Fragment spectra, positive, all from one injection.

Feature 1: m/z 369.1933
351.1636 = 737,
350.2114 = 605,
341.1625 = 358,
337.4003 = 348,
327.1890 = 1705,
311.1958 = 681,
310.3093 = 409,
309.2872 = 1915,
308.2127 = 630,
287.0093 = 608,
275.1624 = 9999 C15H21N3O2+•,
235.1335 = 5068 C14H19O3+,
223.1495 = 309,
217.2661 = 320,
211.1444 = 397,
203.1255 = 330,
183.2256 = 479,
141.1475 = 342,
134.9859 = 335
Assignment: The ion is C20H25N4O3+. Another ion of the same compound would help confirm this. (p = 0.90). Retention 177 s.

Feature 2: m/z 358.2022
318.0632 = 466,
307.0821 = 348,
264.2091 = 372,
245.9420 = 376,
218.2451 = 309,
191.1073 = 9999 C12H15O2+,
161.0969 = 1835 C11H13O+,
138.0963 = 308,
137.0733 = 326,
106.0239 = 317,
95.0867 = 326,
90.1219 = 379
Assignment: The ion is C21H28NO4+. (p = 0.98). Retention 259 s.

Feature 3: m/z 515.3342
506.3832 = 304,
497.4005 = 1604,
496.4032 = 574,
472.3537 = 312,
459.3167 = 1089,
457.2621 = 569,
455.5004 = 599,
433.3050 = 362,
377.2711 = 9999 C23H37O4+,
376.2438 = 763,
371.1624 = 593,
356.9421 = 343,
272.2984 = 308
Assignment: The ion is C26H47N2O8+. Another ion of the same compound would help confirm this. (p = 0.91). Retention 282 s.

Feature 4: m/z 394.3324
394.3328 = 3423 precursor,
376.3218 = 6493 C24H42NO2+ (H2O lost),
319.2630 = 553 C21H35O2+ (C3H9NO lost),
261.2224 = 408 C18H29O+,
134.1180 = 9999 C6H16NO2+,
132.1026 = 889 C6H14NO2+,
116.1073 = 6508 C6H14NO+,
114.0916 = 1240 C6H12NO+,
98.0967 = 1568 C6H12N+
Assignment: Ion C24H44NO3+, likely [M+H]+ of C24H43NO3; structure open. Class: Fatty Acyls. (p = 0.95). Retention 316 s.

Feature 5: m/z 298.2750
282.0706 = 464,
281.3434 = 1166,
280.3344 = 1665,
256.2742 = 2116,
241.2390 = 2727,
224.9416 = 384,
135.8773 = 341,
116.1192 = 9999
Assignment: The ion is C18H36NO2+. (p = 0.97). Retention 393 s.

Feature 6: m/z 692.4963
349.2747 = 646 C22H37O3+,
305.2486 = 7963 C20H33O2+,
303.2725 = 444,
287.2397 = 517,
261.2221 = 5952 C18H29O+,
209.1172 = 987 C12H17O3+,
193.1233 = 343,
191.1079 = 659 C12H15O2+,
184.0740 = 476,
177.1130 = 2262 C8H17O4+,
165.0914 = 2025 C10H13O2+,
163.1126 = 612 C11H15O+,
149.0972 = 700 C10H13O+,
147.0812 = 1739 C10H11O+,
133.0864 = 9999 C6H13O3+,
131.0715 = 600 C6H11O3+,
121.0651 = 1963 C8H9O+
Assignment: Ion C36H70NO11+, likely [M+NH4]+ of C36H66O11; structure open. (p = 0.92). Retention 416 s.
Possible structures for C36H66O11 [M+NH4]+ (probability): CCCCCCCCCCc1ccc(OCCOCCOCCOCCOCCOCCOCCOCCOCCOCCO)cc1 (in silico), p=0.19 | CCCCCCCCCCc1ccccc1OCCOCCOCCOCCOCCOCCOCCOCCOCCOCCO, p=0.04 | something else, p=0.77

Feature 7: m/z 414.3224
396.3545 = 3682,
354.3381 = 2889,
351.3339 = 1797,
306.9677 = 1949,
305.7585 = 1879,
273.0440 = 1647,
271.1546 = 9999 C14H23O5+,
267.0194 = 1567,
235.8263 = 1546,
223.1496 = 1858 C17H19+,
165.0907 = 6350 C10H13O2+,
134.1173 = 2697 C6H16NO2+,
133.0861 = 4352,
133.0130 = 1557 C4H5O5+,
121.0646 = 5814 C8H9O+,
119.0858 = 1510 C9H11+,
118.9472 = 1782,
91.0013 = 1631
Assignment: The ion is C23H44NO5+. (p = 0.95). Retention 427 s.

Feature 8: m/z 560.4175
463.8223 = 365,
403.2347 = 1710 C20H35O8+,
359.2080 = 301,
324.0376 = 321,
315.1820 = 321,
305.2485 = 6557 C20H33O2+,
287.2367 = 433 C20H31O+,
261.2218 = 5463 C18H29O+,
209.1172 = 2010 C12H17O3+,
209.0998 = 373,
191.1070 = 416 C12H15O2+,
179.1498 = 304,
177.1124 = 2683,
165.0913 = 4489 C10H13O2+,
149.0965 = 525 C10H13O+,
147.0801 = 1069 C10H11O+,
133.0863 = 9999,
121.0651 = 3545 C8H9O+
Assignment: Ion C30H58NO8+, likely [M+NH4]+ of C30H54O8; structure open. (p = 0.95). Retention 445 s.
Possible structures for C30H54O8 [M+NH4]+ (probability): CCCCCCCCCCc1ccc(OCCOCCOCCOCCOCCOCCOCCO)cc1 (in silico), p=0.12 | something else, p=0.88

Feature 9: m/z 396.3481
396.3477 = 4567 precursor,
378.3369 = 4504 C24H44NO2+ (H2O lost),
321.2793 = 1410 C21H37O2+ (C3H9NO lost),
134.1180 = 9999 C6H16NO2+,
116.1073 = 6713 C6H14NO+,
98.0965 = 1769 C6H12N+
Assignment: Ion C24H46NO3+, likely [M+H]+ of C24H45NO3; structure open. (p = 0.99). Retention 525 s.

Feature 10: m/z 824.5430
625.5181 = 748,
603.5361 = 1238,
222.0144 = 9999 C4H10NNaO6P+,
124.0372 = 521 C4H7NNaO2+,
120.9664 = 1570
Assignment: Ion C43H80NNaO10P+, likely [M+Na]+ of C43H80NO10P; structure open. (p = 0.96). Retention 1067 s.
Possible structures for C43H80NO10P [M+Na]+ (probability): CCCCCCCCC=CCCCCCCCC(=O)OCC(COP(=O)(O)OCC(N)C(=O)OC)OC(=O)CCCCCCCC=CCCCCCCCC, p=0.25 | CCCCCCCCC=CCCCCCCCC(=O)OCC(COP(=O)(O)OCCNCC(=O)O)OC(=O)CCCCCCCC=CCCCCCCCC (in silico), p=0.05 | something else, p=0.70

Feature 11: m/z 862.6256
520.5092 = 1422 C34H66NO2+,
502.5006 = 407 C34H64NO+,
490.5016 = 304,
282.2798 = 1293 C18H36NO+,
264.2690 = 9999 C18H34N+,
252.2692 = 1196 C17H34N+,
236.2381 = 341,
207.9991 = 454,
102.1279 = 783 C6H16N+
Assignment: Ion C46H88NO13+, likely [M+H]+ of C46H87NO13; structure open. (p = 0.96). Retention 1110 s.

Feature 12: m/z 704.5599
392.2929 = 1213 C20H43NO4P+,
341.3055 = 307 C21H41O3+,
313.2743 = 9999 C19H37O3+,
294.3161 = 1067 C20H40N+,
257.2480 = 508 C16H33O2+,
239.2374 = 345 C16H31O+,
95.0857 = 354 C7H11+
Assignment: C39H78NO7P, seen as [M+H]+: PE O-34:1. Retention 1386 s.

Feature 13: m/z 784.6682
725.5480 = 2580,
643.6052 = 1620 C43H79O3+,
625.6719 = 452,
604.6052 = 911 C40H78NO2+,
601.5489 = 1117,
588.6163 = 424,
579.5708 = 1134 C38H75O3+,
468.7502 = 676,
441.8734 = 423,
421.3288 = 437,
406.8158 = 442,
394.3001 = 887,
393.3303 = 7441,
393.2953 = 747,
392.3262 = 9325,
391.3216 = 5649 C25H43O3+,
365.2968 = 1202,
364.2939 = 2340,
363.2892 = 1723 C23H39O3+,
340.3583 = 428 C22H46NO+,
295.3195 = 944,
294.3156 = 1220 C20H40N+,
282.2800 = 1382 C18H36NO+,
264.2693 = 9999 C18H34N+,
252.2693 = 1411 C17H34N+,
207.9985 = 978,
188.1543 = 677,
184.0738 = 2717,
146.9823 = 3901,
123.1166 = 451 C9H15+,
121.1014 = 677 C9H13+,
109.1011 = 1180 C8H13+,
97.1014 = 1183 C7H13+,
96.0888 = 671,
95.0857 = 1294 C7H11+,
93.0702 = 760 C7H9+
Assignment: Fragments are those of a hexosylceramide. Mass fits HexCer 18:1;O2/22:0, C46H89NO8, as [M+H]+. Double-bond positions are not determined. Retention 1421 s.

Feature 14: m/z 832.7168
691.7938 = 1149,
575.5323 = 437,
184.0733 = 9999 C5H15NO4P+
Assignment: ether phosphatidylcholine; PC O-40:0; C48H98NO7P; [M+H]+. Sum composition; the individual chains are not resolved. Retention 1554 s.

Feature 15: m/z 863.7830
846.8932 = 2776,
846.0737 = 403,
803.9406 = 453,
781.7324 = 378,
609.7446 = 335,
604.7029 = 2654,
603.6840 = 2003 C43H87+,
592.6116 = 3137,
591.7817 = 2184,
581.6997 = 460,
578.7582 = 540,
577.6805 = 1382,
576.5973 = 2834,
575.5624 = 1409,
564.6092 = 9999 C38H78NO+,
563.6921 = 3715,
563.0529 = 422,
413.7466 = 308
Assignment: The ion is C53H103N2O6+. Another ion of the same compound would help confirm this. (p = 0.93). Retention 1672 s.

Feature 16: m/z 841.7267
841.7276 = 9999 precursor,
613.5182 = 132 C38H70NaO4+,
599.5028 = 404 C37H68NaO4+,
591.5371 = 176 C38H71O4+,
587.5035 = 92,
585.4868 = 1272 C36H66NaO4+,
577.5203 = 403,
573.4869 = 336,
571.4710 = 189 C35H64NaO4+,
565.5200 = 117,
563.5051 = 1357 C36H67O4+,
559.4713 = 355,
557.4542 = 71 C34H62NaO4+,
551.5050 = 391 C35H67O4+,
549.4893 = 193 C35H65O4+,
545.4552 = 56,
537.4894 = 466 C34H65O4+,
535.4744 = 72 C34H63O4+,
523.4727 = 69,
265.2539 = 52,
239.2376 = 117 C16H31O+,
109.1035 = 77,
97.1033 = 57,
95.0876 = 127
Assignment: Ion C52H98NaO6+, likely [M+Na]+ of C52H98O6; structure open. Class: Glycerolipids. (p = 0.91). Retention 1683 s.

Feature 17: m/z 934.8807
918.0258 = 1516,
917.3875 = 508,
689.6460 = 1131 C45H85O4+,
663.6491 = 887,
661.6353 = 9999,
635.6342 = 5605 C42H83O3+,
633.6281 = 7182,
607.6746 = 1496 C42H87O+,
605.5586 = 3957,
579.5980 = 1714,
577.5257 = 3637,
551.5269 = 3081,
549.5087 = 1412,
523.5737 = 362
Assignment: The ion is C59H116NO6+. (p = 1.00). Retention 1773 s.

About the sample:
Source: Homo sapiens
Instrument: LTQ Orbitrap Velos
Study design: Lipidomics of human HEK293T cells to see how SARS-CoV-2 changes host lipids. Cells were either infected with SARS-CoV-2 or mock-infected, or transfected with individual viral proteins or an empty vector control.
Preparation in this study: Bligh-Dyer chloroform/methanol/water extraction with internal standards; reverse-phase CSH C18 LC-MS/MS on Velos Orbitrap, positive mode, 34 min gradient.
Material: cells
Strain: HEK293T
Treatment: viral protein M plasmid
Time: 48 h
Title: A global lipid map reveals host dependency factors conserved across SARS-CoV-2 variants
